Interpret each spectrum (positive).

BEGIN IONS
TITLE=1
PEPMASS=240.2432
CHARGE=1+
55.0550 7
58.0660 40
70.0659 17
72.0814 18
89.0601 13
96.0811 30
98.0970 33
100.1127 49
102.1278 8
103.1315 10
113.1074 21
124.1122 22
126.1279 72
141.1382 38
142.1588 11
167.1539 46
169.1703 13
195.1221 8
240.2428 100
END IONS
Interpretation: Ion formula C14H30N3+; adduct and structure open. Confidence 0.93. RT = 3.3 min CE 40.
Annotated peaks: 55.0550: C4H7+ | 58.0660: C3H8N+ | 70.0659: C4H8N+ | 72.0814: C4H10N+ | 96.0811: C6H10N+ | 98.0970: C6H12N+ | 100.1127: C6H14N+ | 102.1278: C6H16N+ | 113.1074: C6H13N2+ | 124.1122: C8H14N+ | 126.1279: C8H16N+ | 141.1382: C8H17N2+ (C6H13N lost) | 142.1588: C9H20N+ (C5H10N2 lost) | 167.1539: C10H19N2+ (C4H11N lost) | 169.1703: C10H21N2+ (C4H9N lost) | 240.2428: C14H30N3+ precursor

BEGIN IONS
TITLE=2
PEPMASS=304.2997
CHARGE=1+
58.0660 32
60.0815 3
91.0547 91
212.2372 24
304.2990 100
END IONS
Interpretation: [M]+ of C21H38N: Benzododecinium, CCCCCCCCCCCC[N+](C)(C)Cc1ccccc1, or an isomer much like it. Confidence 0.97. RT = 3.5 min CE 40.
Annotated peaks: 58.0660: C3H8N+ | 91.0547: C7H7+ | 212.2372: C14H30N+ (C7H8 lost) | 304.2990: C21H38N+ precursor
Structure candidates for C21H38N [M]+, most likely first: 97% Benzododecinium, CCCCCCCCCCCC[N+](C)(C)Cc1ccccc1 | 3% none of these

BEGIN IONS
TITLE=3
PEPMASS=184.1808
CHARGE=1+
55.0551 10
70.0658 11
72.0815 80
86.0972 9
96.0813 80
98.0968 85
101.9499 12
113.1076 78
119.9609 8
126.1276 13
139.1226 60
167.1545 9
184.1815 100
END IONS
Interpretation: Ion formula C10H22N3+; adduct and structure open. Confidence 0.99. RT = 3.4 min CE 40.
Annotated peaks: 55.0551: C4H7+ | 70.0658: C4H8N+ | 72.0815: C4H10N+ | 86.0972: C5H12N+ (C5H10N2 lost) | 96.0813: C6H10N+ (C4H12N2 lost) | 98.0968: C6H12N+ (C4H10N2 lost) | 113.1076: C6H13N2+ (C4H9N lost) | 126.1276: C8H16N+ (C2H6N2 lost) | 139.1226: C8H15N2+ (C2H7N lost) | 167.1545: C10H19N2+ (NH3 lost) | 184.1815: C10H22N3+ precursor
Structure candidates for C10H21N3 [M+H]+, most likely first: 21% N'-(3,4,5,6-tetrahydro-2H-azepin-7-yl)butane-1,4-diamine, NCCCCNC1=NCCCCC1 | 79% none of these

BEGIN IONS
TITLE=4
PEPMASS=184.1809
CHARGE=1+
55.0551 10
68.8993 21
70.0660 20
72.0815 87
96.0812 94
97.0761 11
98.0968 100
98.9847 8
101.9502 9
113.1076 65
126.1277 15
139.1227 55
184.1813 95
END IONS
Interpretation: Ion formula C10H22N3+; adduct and structure open. Confidence 0.99. RT = 3.6 min CE 40.
Annotated peaks: 55.0551: C4H7+ | 70.0660: C4H8N+ | 72.0815: C4H10N+ | 96.0812: C6H10N+ (C4H12N2 lost) | 97.0761: C5H9N2+ (C5H13N lost) | 98.0968: C6H12N+ (C4H10N2 lost) | 113.1076: C6H13N2+ (C4H9N lost) | 126.1277: C8H16N+ (C2H6N2 lost) | 139.1227: C8H15N2+ (C2H7N lost) | 184.1813: C10H22N3+ precursor
Structure candidates for C10H21N3 [M+H]+, most likely first: 21% N'-(3,4,5,6-tetrahydro-2H-azepin-7-yl)butane-1,4-diamine, NCCCCNC1=NCCCCC1 | 79% none of these

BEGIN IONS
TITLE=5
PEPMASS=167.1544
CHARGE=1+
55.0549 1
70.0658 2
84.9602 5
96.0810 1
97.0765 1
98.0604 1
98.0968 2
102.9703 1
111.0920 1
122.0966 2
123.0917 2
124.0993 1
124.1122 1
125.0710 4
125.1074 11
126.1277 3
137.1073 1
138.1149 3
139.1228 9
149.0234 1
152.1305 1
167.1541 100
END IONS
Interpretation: Ion formula C10H19N2+; adduct and structure open. Confidence 0.99. RT = 3.5 min CE 40.
Annotated peaks: 55.0549: C4H7+ | 70.0658: C4H8N+ (C6H11N lost) | 96.0810: C6H10N+ (C4H9N lost) | 97.0765: C5H9N2+ (C5H10 lost) | 98.0968: C6H12N+ (C4H7N lost) | 111.0920: C6H11N2+ (C4H8 lost) | 122.0966: C8H12N+ (C2H7N lost) | 123.0917: C7H11N2+ (C3H8 lost) | 124.1122: C8H14N+ (C2H5N lost) | 125.1074: C7H13N2+ (C3H6 lost) | 126.1277: C8H16N+ (C2H3N lost) | 137.1073: C8H13N2+ (C2H6 lost) | 139.1228: C8H15N2+ (C2H4 lost) | 167.1541: C10H19N2+ precursor

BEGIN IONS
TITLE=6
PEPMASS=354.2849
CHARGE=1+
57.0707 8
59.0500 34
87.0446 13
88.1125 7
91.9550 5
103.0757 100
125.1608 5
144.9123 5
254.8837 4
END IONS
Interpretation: Ion C17H40NO6+, likely [M+NH4]+ of C17H36O6; structure open. Confidence 0.92. RT = 3.6 min CE 40.
Annotated peaks: 57.0707: C4H9+ | 59.0500: C3H7O+ | 87.0446: C4H7O2+ | 103.0757: C5H11O2+
Structure candidates for C17H36O6 [M+NH4]+, most likely first: 28% CCCCOCCOCCOCOCCOCCOCCCC | 72% none of these

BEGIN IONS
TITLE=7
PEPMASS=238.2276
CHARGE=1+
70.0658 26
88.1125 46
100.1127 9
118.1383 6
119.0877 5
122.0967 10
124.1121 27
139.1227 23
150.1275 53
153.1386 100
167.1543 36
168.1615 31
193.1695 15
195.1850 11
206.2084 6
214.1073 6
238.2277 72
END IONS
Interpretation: Ion formula C14H28N3+; adduct and structure open. Confidence 0.95. RT = 3.3 min CE 40.
Annotated peaks: 70.0658: C4H8N+ | 88.1125: C5H14N+ | 100.1127: C6H14N+ | 122.0967: C8H12N+ | 124.1121: C8H14N+ | 139.1227: C8H15N2+ (C6H13N lost) | 150.1275: C10H16N+ (C4H12N2 lost) | 153.1386: C9H17N2+ (C5H11N lost) | 167.1543: C10H19N2+ (C4H9N lost) | 193.1695: C12H21N2+ (C2H7N lost) | 238.2277: C14H28N3+ precursor

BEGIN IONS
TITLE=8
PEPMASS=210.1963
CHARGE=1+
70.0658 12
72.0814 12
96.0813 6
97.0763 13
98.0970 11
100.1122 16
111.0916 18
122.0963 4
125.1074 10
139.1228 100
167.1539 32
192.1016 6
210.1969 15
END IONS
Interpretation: Ion formula C12H24N3+; adduct and structure open. Confidence 0.98. RT = 3.6 min CE 40.
Annotated peaks: 70.0658: C4H8N+ | 72.0814: C4H10N+ | 96.0813: C6H10N+ | 97.0763: C5H9N2+ | 98.0970: C6H12N+ | 100.1122: C6H14N+ | 111.0916: C6H11N2+ (C6H13N lost) | 122.0963: C8H12N+ (C4H12N2 lost) | 125.1074: C7H13N2+ (C5H11N lost) | 139.1228: C8H15N2+ (C4H9N lost) | 167.1539: C10H19N2+ (C2H5N lost) | 210.1969: C12H24N3+ precursor

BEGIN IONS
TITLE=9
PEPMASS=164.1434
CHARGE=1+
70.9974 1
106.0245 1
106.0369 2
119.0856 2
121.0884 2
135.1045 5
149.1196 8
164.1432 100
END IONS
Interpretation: Ion C11H18N+, likely [M+H]+ of C11H17N; structure open. Confidence 0.93. RT = 3.4 min CE 40.
Annotated peaks: 119.0856: C9H11+ (C2H7N lost) | 121.0884: C8H11N+• | 135.1045: C9H13N+• | 149.1196: C10H15N+• | 164.1432: C11H18N+ precursor

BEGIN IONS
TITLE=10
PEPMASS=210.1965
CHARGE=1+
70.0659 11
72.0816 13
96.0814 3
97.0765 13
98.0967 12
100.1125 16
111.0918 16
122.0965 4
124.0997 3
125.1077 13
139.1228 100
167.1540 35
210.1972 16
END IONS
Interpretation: Ion formula C12H24N3+; adduct and structure open. Confidence 0.98. RT = 3.3 min CE 40.
Annotated peaks: 70.0659: C4H8N+ | 72.0816: C4H10N+ | 97.0765: C5H9N2+ | 98.0967: C6H12N+ | 100.1125: C6H14N+ | 111.0918: C6H11N2+ (C6H13N lost) | 122.0965: C8H12N+ (C4H12N2 lost) | 125.1077: C7H13N2+ (C5H11N lost) | 139.1228: C8H15N2+ (C4H9N lost) | 167.1540: C10H19N2+ (C2H5N lost) | 210.1972: C12H24N3+ precursor

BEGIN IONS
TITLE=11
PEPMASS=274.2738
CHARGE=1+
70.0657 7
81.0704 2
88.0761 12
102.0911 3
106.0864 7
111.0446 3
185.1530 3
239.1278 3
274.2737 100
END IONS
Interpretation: Ion formula C16H36NO2+; adduct and structure open. Confidence 1.00. RT = 3.5 min CE 40.
Annotated peaks: 81.0704: C6H9+ | 274.2737: C16H36NO2+ precursor

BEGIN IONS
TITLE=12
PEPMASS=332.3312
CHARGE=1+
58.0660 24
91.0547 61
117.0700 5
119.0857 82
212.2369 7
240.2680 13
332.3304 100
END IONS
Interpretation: Tentative composition C23H42N+. Confidence 0.79. RT = 3.4 min CE 40.
Annotated peaks: 58.0660: C3H8N+ | 91.0547: C7H7+ | 117.0700: C9H9+ | 119.0857: C9H11+ | 212.2369: C14H30N+ | 240.2680: C16H34N+ (C7H8 lost) | 332.3304: C23H42N+ precursor

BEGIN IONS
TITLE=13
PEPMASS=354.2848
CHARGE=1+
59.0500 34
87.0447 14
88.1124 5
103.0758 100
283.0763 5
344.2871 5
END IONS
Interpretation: Ion C17H40NO6+, likely [M+NH4]+ of C17H36O6; structure open. Confidence 0.93. RT = 3.4 min CE 40.
Annotated peaks: 59.0500: C3H7O+ | 87.0447: C4H7O2+ | 103.0758: C5H11O2+
Structure candidates for C17H36O6 [M+NH4]+, most likely first: 28% CCCCOCCOCCOCOCCOCCOCCCC | 72% none of these

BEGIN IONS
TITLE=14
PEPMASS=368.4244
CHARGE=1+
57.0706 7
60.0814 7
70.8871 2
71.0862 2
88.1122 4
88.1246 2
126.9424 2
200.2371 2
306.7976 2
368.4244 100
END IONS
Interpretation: Ion formula C25H54N+; adduct and structure open. Confidence 0.96. RT = 3.4 min CE 40.
Annotated peaks: 57.0706: C4H9+ | 60.0814: C3H10N+ | 71.0862: C5H11+ | 88.1122: C5H14N+ | 200.2371: C13H30N+ | 368.4244: C25H54N+ precursor

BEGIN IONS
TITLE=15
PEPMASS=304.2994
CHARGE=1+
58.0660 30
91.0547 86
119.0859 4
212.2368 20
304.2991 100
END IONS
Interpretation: [M]+ of C21H38N: Benzododecinium, CCCCCCCCCCCC[N+](C)(C)Cc1ccccc1, or an isomer much like it. Confidence 0.97. RT = 3.2 min CE 40.
Annotated peaks: 58.0660: C3H8N+ | 91.0547: C7H7+ | 119.0859: C9H11+ | 212.2368: C14H30N+ (C7H8 lost) | 304.2991: C21H38N+ precursor
Structure candidates for C21H38N [M]+, most likely first: 97% Benzododecinium, CCCCCCCCCCCC[N+](C)(C)Cc1ccccc1 | 3% none of these

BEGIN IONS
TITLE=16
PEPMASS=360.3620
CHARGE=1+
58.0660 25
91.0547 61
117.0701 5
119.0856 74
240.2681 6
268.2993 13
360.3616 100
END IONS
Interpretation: Ion formula C25H46N+; adduct and structure open. Class: Benzene and substituted derivatives. Confidence 1.00. RT = 3.2 min CE 40.
Annotated peaks: 58.0660: C3H8N+ | 91.0547: C7H7+ | 117.0701: C9H9+ | 119.0856: C9H11+ | 240.2681: C16H34N+ | 268.2993: C18H38N+ (C7H8 lost) | 360.3616: C25H46N+ precursor

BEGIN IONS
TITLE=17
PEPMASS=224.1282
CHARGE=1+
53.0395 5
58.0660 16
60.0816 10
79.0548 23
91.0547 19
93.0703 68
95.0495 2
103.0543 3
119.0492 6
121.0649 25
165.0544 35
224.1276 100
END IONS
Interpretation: Ion formula C12H18NO3+; adduct and structure open. Confidence 1.00. RT = 3.5 min CE 40.
Annotated peaks: 53.0395: C4H5+ | 58.0660: C3H8N+ | 60.0816: C3H10N+ | 79.0548: C6H7+ | 91.0547: C7H7+ | 93.0703: C7H9+ | 119.0492: C8H7O+ | 121.0649: C8H9O+ | 165.0544: C9H9O3+ (C3H9N lost) | 224.1276: C12H18NO3+ precursor
Structure candidates for C12H18NO3 [M]+, most likely first: 10% tyrosine betaine, C[N+](C)(C)C(Cc1ccc(O)cc1)C(=O)O | 5% C[N+](C)(C)CC(OC(=O)O)c1ccccc1 (in silico) | 85% none of these

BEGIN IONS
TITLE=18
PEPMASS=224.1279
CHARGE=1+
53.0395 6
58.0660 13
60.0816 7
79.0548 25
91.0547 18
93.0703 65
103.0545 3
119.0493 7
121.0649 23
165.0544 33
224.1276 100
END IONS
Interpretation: Ion formula C12H18NO3+; adduct and structure open. Confidence 1.00. RT = 3.2 min CE 40.
Annotated peaks: 53.0395: C4H5+ | 58.0660: C3H8N+ | 60.0816: C3H10N+ | 79.0548: C6H7+ | 91.0547: C7H7+ | 93.0703: C7H9+ | 103.0545: C8H7+ | 119.0493: C8H7O+ | 121.0649: C8H9O+ | 165.0544: C9H9O3+ (C3H9N lost) | 224.1276: C12H18NO3+ precursor
Structure candidates for C12H18NO3 [M]+, most likely first: 10% tyrosine betaine, C[N+](C)(C)C(Cc1ccc(O)cc1)C(=O)O | 5% C[N+](C)(C)CC(OC(=O)O)c1ccccc1 (in silico) | 85% none of these

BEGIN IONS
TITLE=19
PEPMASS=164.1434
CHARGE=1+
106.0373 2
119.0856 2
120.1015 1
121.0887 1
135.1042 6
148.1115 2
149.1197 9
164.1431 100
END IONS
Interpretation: Ion C11H18N+, likely [M+H]+ of C11H17N; structure open. Confidence 0.93. RT = 3.6 min CE 40.
Annotated peaks: 119.0856: C9H11+ (C2H7N lost) | 121.0887: C8H11N+• | 135.1042: C9H13N+• | 149.1197: C10H15N+• | 164.1431: C11H18N+ precursor

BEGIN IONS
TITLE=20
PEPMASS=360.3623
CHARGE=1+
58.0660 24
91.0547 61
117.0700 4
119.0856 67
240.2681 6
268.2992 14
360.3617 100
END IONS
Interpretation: Ion formula C25H46N+; adduct and structure open. Confidence 1.00. RT = 3.5 min CE 40.
Annotated peaks: 58.0660: C3H8N+ | 91.0547: C7H7+ | 117.0700: C9H9+ | 119.0856: C9H11+ | 240.2681: C16H34N+ | 360.3617: C25H46N+ precursor

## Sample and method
Organism: Mus musculus
MS platform: Thermo Q Exactive Plus Orbitrap
Study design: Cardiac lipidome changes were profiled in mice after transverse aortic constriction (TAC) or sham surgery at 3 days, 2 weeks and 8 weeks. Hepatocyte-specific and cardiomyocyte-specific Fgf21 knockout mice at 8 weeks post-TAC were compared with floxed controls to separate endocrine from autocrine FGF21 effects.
Genotype: Fgf21 floxed control (wild type)
Treatment: transverse aortic constriction
Material: heart
Method: positive ion mode, reversed phase C18
Time: 3 days post-surgery
Study: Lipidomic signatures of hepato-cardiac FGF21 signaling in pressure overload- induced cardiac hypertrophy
